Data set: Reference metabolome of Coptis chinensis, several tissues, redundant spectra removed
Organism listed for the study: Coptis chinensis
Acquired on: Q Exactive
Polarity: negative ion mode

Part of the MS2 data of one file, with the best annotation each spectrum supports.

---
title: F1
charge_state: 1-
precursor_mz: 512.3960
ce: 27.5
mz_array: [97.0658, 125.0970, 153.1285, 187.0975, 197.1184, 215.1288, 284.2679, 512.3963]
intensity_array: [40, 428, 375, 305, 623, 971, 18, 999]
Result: The ion is best explained as C29H54NO6-.
Peak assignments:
  97.0658 C6H9O-
  125.0970 C8H13O-
  153.1285 C10H17O-
  187.0975 C9H15O4-
  197.1184 C11H17O3-
  215.1288 C11H19O4-
  512.3963 C29H54NO6- precursor

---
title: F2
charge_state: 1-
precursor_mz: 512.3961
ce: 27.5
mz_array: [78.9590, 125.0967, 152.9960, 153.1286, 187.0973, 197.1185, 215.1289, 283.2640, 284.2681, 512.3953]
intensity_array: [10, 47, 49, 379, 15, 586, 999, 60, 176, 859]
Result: Precursor ion composition C29H54NO6-; no structure assigned.
Peak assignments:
  125.0967 C8H13O-
  153.1286 C10H17O-
  197.1185 C11H17O3-
  215.1289 C11H19O4-
  283.2640 C18H35O2-
  512.3953 C29H54NO6- precursor

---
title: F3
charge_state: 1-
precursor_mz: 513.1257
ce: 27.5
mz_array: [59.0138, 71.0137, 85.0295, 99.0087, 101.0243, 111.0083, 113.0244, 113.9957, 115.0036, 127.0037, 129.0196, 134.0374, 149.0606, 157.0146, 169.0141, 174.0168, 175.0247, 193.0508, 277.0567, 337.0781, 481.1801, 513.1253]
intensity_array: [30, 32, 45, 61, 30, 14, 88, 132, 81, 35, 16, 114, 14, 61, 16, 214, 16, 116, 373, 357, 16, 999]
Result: Ion C22H25O14-, likely [M-H]- of C22H26O14; structure open.
Peak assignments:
  59.0138 C2H3O2-
  71.0137 C3H3O2-
  85.0295 C4H5O2-
  99.0087 C4H3O3-
  101.0243 C4H5O3-
  113.0244 C5H5O3-
  113.9957 C4H2O4-•
  115.0036 C4H3O4-
  127.0037 C5H3O4-
  129.0196 C5H5O4-
  134.0374 C8H6O2-•
  157.0146 C6H5O5-
  169.0141 C7H5O5-
  174.0168 C6H6O6-•
  175.0247 C6H7O6-
  193.0508 C10H9O4-
  277.0567 C10H13O9-
  337.0781 C12H17O11-
  513.1253 C22H25O14- precursor

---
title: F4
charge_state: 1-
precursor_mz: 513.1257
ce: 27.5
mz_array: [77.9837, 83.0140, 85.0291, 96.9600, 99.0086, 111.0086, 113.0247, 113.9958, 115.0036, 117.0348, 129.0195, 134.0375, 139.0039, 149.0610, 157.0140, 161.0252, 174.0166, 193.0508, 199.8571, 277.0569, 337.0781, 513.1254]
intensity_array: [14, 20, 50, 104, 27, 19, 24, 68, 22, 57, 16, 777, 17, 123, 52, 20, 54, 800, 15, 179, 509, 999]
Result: Ion C22H25O14-, likely [M-H]- of C22H26O14; structure open.
Peak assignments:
  85.0291 C4H5O2-
  117.0348 C8H5O-
  134.0375 C8H6O2-•
  149.0610 C9H9O2-
  157.0140 C6H5O5-
  193.0508 C10H9O4-
  277.0569 C10H13O9-
  337.0781 C12H17O11-
  513.1254 C22H25O14- precursor

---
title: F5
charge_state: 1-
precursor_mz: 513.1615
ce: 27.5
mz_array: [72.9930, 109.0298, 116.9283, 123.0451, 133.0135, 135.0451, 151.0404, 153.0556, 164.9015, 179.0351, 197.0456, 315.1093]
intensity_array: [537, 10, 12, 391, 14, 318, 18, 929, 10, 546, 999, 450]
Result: Ion formula C23H29O13-; adduct and structure open.
Peak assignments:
  72.9930 C2HO3-
  123.0451 C7H7O2-
  135.0451 C8H7O2-
  153.0556 C8H9O3-
  179.0351 C9H7O4-
  197.0456 C9H9O5-
  315.1093 C14H19O8-

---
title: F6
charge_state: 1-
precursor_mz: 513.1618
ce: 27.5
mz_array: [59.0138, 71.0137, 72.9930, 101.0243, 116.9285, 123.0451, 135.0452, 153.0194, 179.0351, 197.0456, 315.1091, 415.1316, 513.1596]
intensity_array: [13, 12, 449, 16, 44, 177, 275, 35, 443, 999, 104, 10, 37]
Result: Ion formula C23H29O13-; adduct and structure open.
Peak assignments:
  72.9930 C2HO3-
  123.0451 C7H7O2-
  135.0452 C8H7O2-
  179.0351 C9H7O4-
  197.0456 C9H9O5-
  315.1091 C14H19O8-
  513.1596 C23H29O13- precursor

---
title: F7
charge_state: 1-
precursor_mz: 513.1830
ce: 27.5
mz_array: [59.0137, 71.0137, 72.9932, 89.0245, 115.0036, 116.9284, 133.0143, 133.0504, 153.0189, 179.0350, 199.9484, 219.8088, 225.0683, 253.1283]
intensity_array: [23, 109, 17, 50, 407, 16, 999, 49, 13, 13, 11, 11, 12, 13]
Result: The ion is best explained as C20H33O15-.
Peak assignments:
  71.0137 C3H3O2-
  89.0245 C3H5O3-
  115.0036 C4H3O4-
  133.0143 C4H5O5-
  133.0504 C5H9O4-

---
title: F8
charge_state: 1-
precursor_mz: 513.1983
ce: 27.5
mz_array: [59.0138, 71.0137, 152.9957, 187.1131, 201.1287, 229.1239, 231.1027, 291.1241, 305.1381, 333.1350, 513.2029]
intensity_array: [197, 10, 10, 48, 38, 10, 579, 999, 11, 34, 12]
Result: Ion formula probably C24H33O12-.
Peak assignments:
  59.0138 C2H3O2-
  187.1131 C13H15O-
  231.1027 C14H15O3-
  291.1241 C16H19O5-
  513.2029 C24H33O12- precursor

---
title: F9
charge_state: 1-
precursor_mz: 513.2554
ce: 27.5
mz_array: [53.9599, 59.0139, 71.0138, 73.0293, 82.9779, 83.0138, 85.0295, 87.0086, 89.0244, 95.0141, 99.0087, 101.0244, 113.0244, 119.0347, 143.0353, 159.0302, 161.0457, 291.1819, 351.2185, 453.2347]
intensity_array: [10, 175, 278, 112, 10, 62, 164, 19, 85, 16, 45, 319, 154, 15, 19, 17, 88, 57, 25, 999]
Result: Ion formula C22H41O13-; adduct and structure open. Likely class: Fatty Acyls.
Peak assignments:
  59.0139 C2H3O2-
  71.0138 C3H3O2-
  73.0293 C3H5O2-
  83.0138 C4H3O2-
  85.0295 C4H5O2-
  89.0244 C3H5O3-
  99.0087 C4H3O3-
  101.0244 C4H5O3-
  113.0244 C5H5O3-
  161.0457 C6H9O5-
  291.1819 C14H27O6-
  453.2347 C20H37O11- (C2H4O2 lost)

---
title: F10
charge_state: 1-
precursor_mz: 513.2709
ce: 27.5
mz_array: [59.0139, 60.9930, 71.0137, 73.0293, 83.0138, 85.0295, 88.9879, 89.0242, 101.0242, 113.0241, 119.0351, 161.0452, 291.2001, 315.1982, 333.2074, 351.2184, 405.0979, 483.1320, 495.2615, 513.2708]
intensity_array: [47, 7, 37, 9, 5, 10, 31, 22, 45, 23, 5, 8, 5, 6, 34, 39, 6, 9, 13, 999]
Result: Ion C26H41O10-, likely [M-H]- of C26H42O10; structure open.
Peak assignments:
  59.0139 C2H3O2-
  60.9930 CHO3-
  71.0137 C3H3O2-
  73.0293 C3H5O2-
  83.0138 C4H3O2-
  85.0295 C4H5O2-
  88.9879 C2HO4-
  89.0242 C3H5O3-
  101.0242 C4H5O3-
  113.0241 C5H5O3-
  119.0351 C4H7O4-
  161.0452 C6H9O5-
  333.2074 C20H29O4-
  351.2184 C20H31O5-
  495.2615 C26H39O9- (H2O lost)
  513.2708 C26H41O10- precursor

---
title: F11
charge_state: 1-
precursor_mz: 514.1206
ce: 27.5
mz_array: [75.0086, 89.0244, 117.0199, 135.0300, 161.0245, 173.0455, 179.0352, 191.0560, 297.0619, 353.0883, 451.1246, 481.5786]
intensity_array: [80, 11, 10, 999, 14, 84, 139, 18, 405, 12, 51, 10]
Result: Best formula C21H25NO14 as [M-H]-; not identified further.
Peak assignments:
  75.0086 C2H3O3-
  135.0300 C4H7O5-
  173.0455 C7H9O5-
  179.0352 C9H7O4-
  297.0619 C13H13O8-

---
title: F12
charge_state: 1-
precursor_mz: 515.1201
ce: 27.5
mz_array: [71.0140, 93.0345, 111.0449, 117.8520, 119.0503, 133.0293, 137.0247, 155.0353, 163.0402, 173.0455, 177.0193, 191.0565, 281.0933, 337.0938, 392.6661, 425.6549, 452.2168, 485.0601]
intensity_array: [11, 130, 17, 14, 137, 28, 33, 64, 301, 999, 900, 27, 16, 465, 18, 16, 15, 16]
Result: Ion formula C25H23O12-; adduct and structure open. Likely class: Organooxygen compounds.
Peak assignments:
  93.0345 C6H5O-
  119.0503 C8H7O-
  155.0353 C7H7O4-
  163.0402 C9H7O3-
  173.0455 C7H9O5-
  177.0193 C9H5O4-
  337.0938 C16H17O8-

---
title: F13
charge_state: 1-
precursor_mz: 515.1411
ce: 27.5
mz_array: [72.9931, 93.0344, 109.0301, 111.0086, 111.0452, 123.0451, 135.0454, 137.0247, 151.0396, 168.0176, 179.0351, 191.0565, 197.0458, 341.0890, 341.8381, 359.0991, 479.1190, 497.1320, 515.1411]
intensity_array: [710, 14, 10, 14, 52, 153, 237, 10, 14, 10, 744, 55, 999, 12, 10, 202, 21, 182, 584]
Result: Ion C22H27O14-, likely [M-H]- of C22H28O14; structure open.
Peak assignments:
  72.9931 C2HO3-
  111.0452 C6H7O2-
  123.0451 C7H7O2-
  135.0454 C8H7O2-
  179.0351 C9H7O4-
  191.0565 C7H11O6-
  197.0458 C9H9O5-
  359.0991 C15H19O10-
  497.1320 C22H25O13- (H2O lost)
  515.1411 C22H27O14- precursor

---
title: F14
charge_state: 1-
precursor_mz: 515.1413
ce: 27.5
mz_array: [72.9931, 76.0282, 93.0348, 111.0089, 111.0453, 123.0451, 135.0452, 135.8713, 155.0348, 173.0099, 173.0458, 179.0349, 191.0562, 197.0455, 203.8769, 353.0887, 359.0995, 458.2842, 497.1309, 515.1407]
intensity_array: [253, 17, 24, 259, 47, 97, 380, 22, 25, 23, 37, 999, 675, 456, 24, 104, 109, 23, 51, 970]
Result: Ion C22H27O14-, likely [M-H]- of C22H28O14; structure open.
Peak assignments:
  72.9931 C2HO3-
  111.0089 C5H3O3-
  111.0453 C6H7O2-
  123.0451 C7H7O2-
  135.0452 C8H7O2-
  179.0349 C9H7O4-
  191.0562 C7H11O6-
  197.0455 C9H9O5-
  353.0887 C16H17O9-
  359.0995 C15H19O10-
  497.1309 C22H25O13- (H2O lost)
  515.1407 C22H27O14- precursor

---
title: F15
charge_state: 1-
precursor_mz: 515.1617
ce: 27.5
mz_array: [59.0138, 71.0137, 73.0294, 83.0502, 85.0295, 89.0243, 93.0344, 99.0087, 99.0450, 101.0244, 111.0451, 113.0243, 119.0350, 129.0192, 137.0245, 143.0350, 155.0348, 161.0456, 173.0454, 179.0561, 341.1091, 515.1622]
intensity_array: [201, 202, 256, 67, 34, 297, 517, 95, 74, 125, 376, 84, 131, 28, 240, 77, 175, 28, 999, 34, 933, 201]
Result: Ion formula C19H31O16-; adduct and structure open.
Peak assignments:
  59.0138 C2H3O2-
  71.0137 C3H3O2-
  73.0294 C3H5O2-
  83.0502 C5H7O-
  89.0243 C3H5O3-
  93.0344 C6H5O-
  99.0087 C4H3O3-
  99.0450 C5H7O2-
  101.0244 C4H5O3-
  111.0451 C6H7O2-
  113.0243 C5H5O3-
  119.0350 C4H7O4-
  137.0245 C7H5O3-
  143.0350 C6H7O4-
  155.0348 C7H7O4-
  173.0454 C7H9O5-
  341.1091 C12H21O11-
  515.1622 C19H31O16- precursor

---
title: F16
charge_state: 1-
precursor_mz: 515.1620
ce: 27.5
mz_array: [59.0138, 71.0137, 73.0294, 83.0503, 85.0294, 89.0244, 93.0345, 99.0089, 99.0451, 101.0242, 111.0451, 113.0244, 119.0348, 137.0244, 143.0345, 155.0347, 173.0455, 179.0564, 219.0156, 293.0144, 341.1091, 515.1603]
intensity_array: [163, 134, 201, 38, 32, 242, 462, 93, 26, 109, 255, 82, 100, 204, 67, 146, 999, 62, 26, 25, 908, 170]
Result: Ion formula C19H31O16-; adduct and structure open.
Peak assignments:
  59.0138 C2H3O2-
  71.0137 C3H3O2-
  73.0294 C3H5O2-
  89.0244 C3H5O3-
  93.0345 C6H5O-
  99.0089 C4H3O3-
  101.0242 C4H5O3-
  111.0451 C6H7O2-
  113.0244 C5H5O3-
  119.0348 C4H7O4-
  137.0244 C7H5O3-
  143.0345 C6H7O4-
  155.0347 C7H7O4-
  173.0455 C7H9O5-
  179.0564 C6H11O6-
  341.1091 C12H21O11-
  515.1603 C19H31O16- precursor

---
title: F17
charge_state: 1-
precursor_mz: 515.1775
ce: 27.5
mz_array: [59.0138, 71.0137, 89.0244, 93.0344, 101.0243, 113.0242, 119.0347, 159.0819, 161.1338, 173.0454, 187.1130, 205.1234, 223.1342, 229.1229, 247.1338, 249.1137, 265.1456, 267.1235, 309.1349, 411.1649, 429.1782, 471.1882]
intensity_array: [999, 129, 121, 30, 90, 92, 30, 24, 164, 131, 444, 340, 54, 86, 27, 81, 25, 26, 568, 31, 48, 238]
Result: Ion formula C23H31O13-; adduct and structure open.
Peak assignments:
  59.0138 C2H3O2-
  71.0137 C3H3O2-
  89.0244 C3H5O3-
  101.0243 C4H5O3-
  113.0242 C5H5O3-
  161.1338 C12H17-
  173.0454 C7H9O5-
  187.1130 C13H15O-
  205.1234 C13H17O2-
  223.1342 C13H19O3-
  229.1229 C15H17O2-
  249.1137 C14H17O4-
  309.1349 C16H21O6-
  429.1782 C20H29O10- (C3H2O3 lost)
  471.1882 C22H31O11- (CO2 lost)

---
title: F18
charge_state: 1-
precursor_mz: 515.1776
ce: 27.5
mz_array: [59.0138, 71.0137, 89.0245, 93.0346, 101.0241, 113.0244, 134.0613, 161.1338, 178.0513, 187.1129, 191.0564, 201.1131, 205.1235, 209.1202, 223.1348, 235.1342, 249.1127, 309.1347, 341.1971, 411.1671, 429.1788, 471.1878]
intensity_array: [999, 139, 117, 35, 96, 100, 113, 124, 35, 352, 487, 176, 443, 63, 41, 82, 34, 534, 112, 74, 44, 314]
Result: Ion formula C23H31O13-; adduct and structure open.
Peak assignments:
  59.0138 C2H3O2-
  71.0137 C3H3O2-
  89.0245 C3H5O3-
  101.0241 C4H5O3-
  113.0244 C5H5O3-
  161.1338 C12H17-
  187.1129 C13H15O-
  191.0564 C7H11O6-
  201.1131 C10H17O4-
  205.1235 C13H17O2-
  223.1348 C13H19O3-
  235.1342 C14H19O3-
  309.1347 C16H21O6-
  411.1671 C20H27O9-
  471.1878 C22H31O11- (CO2 lost)

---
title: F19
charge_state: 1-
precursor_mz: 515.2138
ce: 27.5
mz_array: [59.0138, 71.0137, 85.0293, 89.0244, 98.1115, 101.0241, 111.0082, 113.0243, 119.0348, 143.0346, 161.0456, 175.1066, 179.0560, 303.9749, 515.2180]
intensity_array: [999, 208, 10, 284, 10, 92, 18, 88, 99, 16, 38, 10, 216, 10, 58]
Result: Ion formula C24H35O12-; adduct and structure open.
Peak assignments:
  59.0138 C2H3O2-
  71.0137 C3H3O2-
  89.0244 C3H5O3-
  101.0241 C4H5O3-
  113.0243 C5H5O3-
  119.0348 C4H7O4-
  179.0560 C6H11O6-
  515.2180 C24H35O12- precursor

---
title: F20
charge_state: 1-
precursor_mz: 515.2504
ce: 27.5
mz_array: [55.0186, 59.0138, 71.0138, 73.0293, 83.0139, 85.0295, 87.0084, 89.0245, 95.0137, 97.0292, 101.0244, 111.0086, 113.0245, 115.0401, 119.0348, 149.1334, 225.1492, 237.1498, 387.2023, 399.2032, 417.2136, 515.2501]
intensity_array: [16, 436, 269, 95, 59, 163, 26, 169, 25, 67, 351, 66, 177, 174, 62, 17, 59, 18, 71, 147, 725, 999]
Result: Ion formula C25H39O11-; adduct and structure open.
Peak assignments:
  59.0138 C2H3O2-
  71.0138 C3H3O2-
  73.0293 C3H5O2-
  83.0139 C4H3O2-
  85.0295 C4H5O2-
  89.0245 C3H5O3-
  97.0292 C5H5O2-
  101.0244 C4H5O3-
  111.0086 C5H3O3-
  113.0245 C5H5O3-
  115.0401 C5H7O3-
  119.0348 C4H7O4-
  225.1492 C13H21O3-
  387.2023 C19H31O8-
  399.2032 C20H31O8-
  417.2136 C20H33O9- (C5H6O2 lost)
  515.2501 C25H39O11- precursor
